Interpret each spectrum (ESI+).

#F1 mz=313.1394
84.082 8 C5H10N+
91.055 9 C7H7+
95.050 8 C6H7O+
109.065 8 C7H9O+
128.071 12 C6H10NO2+
149.060 9 C9H9O2+
161.060 9 C10H9O2+
161.097 12 C11H13O+
175.075 7 C11H11O2+
189.092 10 C12H13O2+
205.086 7 C12H13O3+
206.081 8 C11H12NO3+
206.119 10 C12H16NO2+
208.098 8 C11H14NO3+
225.088 14 C10H13N2O4+
239.104 9 C11H15N2O4+
249.076 9 C13H13O5+
250.109 12 C13H16NO4+
253.119 13 C12H17N2O4+
267.098 16 C12H15N2O5+
267.138 10
268.119 12 C13H18NO5+
277.115 8
278.103 16 C14H16NO5+
295.090 14
295.129 46 C14H19N2O5+
296.111 23
313.142 100 C14H21N2O6+ (precursor)
Call: Ion formula C14H21N2O6+; adduct and structure open. Confidence 0.98. RT = 1.7 min

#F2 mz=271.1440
81.071 10 C6H9+
84.081 12 C5H10N+
91.089 14
95.086 11 C7H11+
107.086 10 C8H11+
108.081 11 C7H10N+
133.101 7 C10H13+
157.101 9 C12H13+
173.097 7 C12H13O+
183.117 10 C14H15+
187.112 9 C13H15O+
197.082 10
197.133 7 C15H17+
198.128 8 C14H16N+
211.099 15 C14H13NO+•
211.114 9
211.148 7
213.127 8 C15H17O+
214.110 8
225.164 7
226.123 82 C15H16NO+
228.126 38 C14H16N2O+•
229.123 7 C15H17O2+
243.150 42 C15H19N2O+
253.133 10
253.160 9
256.121 13 C15H16N2O2+•
271.143 100 C16H19N2O2+ (precursor)
Call: Likely formula C16H18N2O2 ([M+H]+, ion C16H19N2O2+). Confidence 0.95. RT = 9.3 min

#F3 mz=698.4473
81.070 3 C6H9+
84.081 2 C5H10N+
93.070 2 C7H9+
95.086 4 C7H11+
105.070 2 C8H9+
107.086 3 C8H11+
109.101 2 C8H13+
110.097 2 C7H12N+
113.096 2 C7H13O+
119.086 2 C9H11+
121.102 2 C9H13+
133.101 3 C10H13+
135.117 2 C10H15+
138.091 2 C8H12NO+
147.117 2 C11H15+
156.102 6 C8H14NO2+
210.185 2 C13H24NO+
220.170 2 C14H22NO+
238.180 5 C14H24NO2+
294.206 3 C17H28NO3+
312.217 3
426.336 3
444.346 4
462.358 2 C28H48NO4+
500.373 6
518.384 10
536.394 17
698.447 100 C37H64NO11+ (precursor)
Call: Ion formula probably C37H64NO11+. Confidence 0.88. RT = 9.4 min

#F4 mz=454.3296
81.071 10 C6H9+
86.097 11 C5H12N+
93.071 5 C7H9+
95.050 6 C6H7O+
95.086 9 C7H11+
104.107 100 C5H14NO+
105.070 5 C8H9+
107.086 8 C8H11+
109.065 4 C7H9O+
109.102 6 C8H13+
119.086 8 C9H11+
121.102 5 C9H13+
123.117 4 C9H15+
125.000 7 C2H6O4P+
133.101 6 C10H13+
145.102 6 C11H13+
149.097 5 C10H13O+
157.101 4 C12H13+
159.117 6 C12H15+
161.096 4 C11H13O+
171.117 4 C13H15+
173.097 5 C12H13O+
184.073 14 C5H15NO4P+
187.112 5 C13H15O+
299.165 5
345.171 5
405.191 7
454.334 19 C22H49NO6P+ (precursor)
Call: Likely formula C22H48NO6P ([M+H]+, ion C22H49NO6P+). Likely class: Glycerophospholipids. Confidence 0.94. RT = 9.9 min

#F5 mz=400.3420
81.071 7 C6H9+
83.086 9 C6H11+
93.070 6 C7H9+
95.050 5 C6H7O+
95.086 11 C7H11+
97.066 5 C6H9O+
99.044 44 C5H7O2+
105.070 5 C8H9+
107.086 7 C8H11+
109.101 8 C8H13+
119.086 6 C9H11+
121.065 6 C8H9O+
133.101 7 C10H13+
147.117 6 C11H15+
157.101 5 C12H13+
199.073 19
200.077 12
271.153 7
283.263 100 C18H35O2+
297.299 10
300.165 7
309.279 5 C20H37O2+
323.201 7
337.216 5
351.198 5
365.212 8
383.222 10
400.340 39 C23H46NO4+ (precursor)
Call: Ion formula C23H46NO4+; adduct and structure open. Confidence 0.96. RT = 10.4 min

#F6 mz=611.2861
81.070 1 C6H9+
107.086 1
109.101 1 C8H13+
119.086 1
133.101 1 C10H13+
135.081 1 C9H11O+
149.096 1 C10H13O+
157.101 1 C12H13+
184.074 3 C9H12O4+•
407.222 1 C26H31O4+
421.239 8
422.245 1
435.256 1 C29H31N4+
451.212 5 C27H31O6+
465.229 11
466.237 3
479.244 4
493.259 2
494.267 4
507.275 2
523.234 2 C31H31N4O4+
535.272 1
537.249 5
538.257 17
551.264 4
565.280 8
567.297 25 C34H39N4O4+
611.286 100 C35H39N4O6+ (precursor)
Call: Likely formula C35H38N4O6 ([M+H]+, ion C35H39N4O6+). Confidence 0.96. RT = 10.4 min.
Structure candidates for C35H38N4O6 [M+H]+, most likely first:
  CCC1=C(C)C2=NC1=CC1=NC(=C(CC(=O)OC)C3=NC(=CC4=NC(=C2)C(CC)=C4C)C(C)C3CCC(=O)O)C(C(=O)O)=C1C (in silico) 0.06
  CCC1c2cc3[nH]c4c(c3C)C(=O)C(C(=O)O)c4c3nc(cc4[nH]c(cc(n2)C1C)c(C(C)=O)c4C)C(C)C3CCC(=O)OC 0.06
  something else 0.88

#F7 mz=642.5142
81.070 8 C6H9+
83.086 6 C6H11+
85.102 23 C6H13+
87.044 6 C4H7O2+
89.060 100 C4H9O2+
95.086 7 C7H11+
109.101 5 C8H13+
112.087 7
117.091 11 C6H13O2+
131.071 6 C6H11O3+
133.086 54 C6H13O3+
139.097 10
155.106 8 C9H15O2+
177.113 13 C8H17O4+
470.471 6
604.122 5
Call: Likely formula C33H68O10 ([M+NH4]+, ion C33H72NO10+). Likely class: Organooxygen compounds. Confidence 0.94. RT = 11.5 min.
Structure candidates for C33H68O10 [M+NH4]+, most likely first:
  CCCCCCCCCCCCCCCOCCOCCOCCOCCOCCOCCOCCOCCOCCO 0.51
  something else 0.49

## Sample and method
Source given for the study: environmental samples
Acquired on: Q Exactive
Preparation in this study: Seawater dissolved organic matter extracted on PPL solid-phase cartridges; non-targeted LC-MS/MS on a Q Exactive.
Extract: PPL solid-phase extraction
Setting: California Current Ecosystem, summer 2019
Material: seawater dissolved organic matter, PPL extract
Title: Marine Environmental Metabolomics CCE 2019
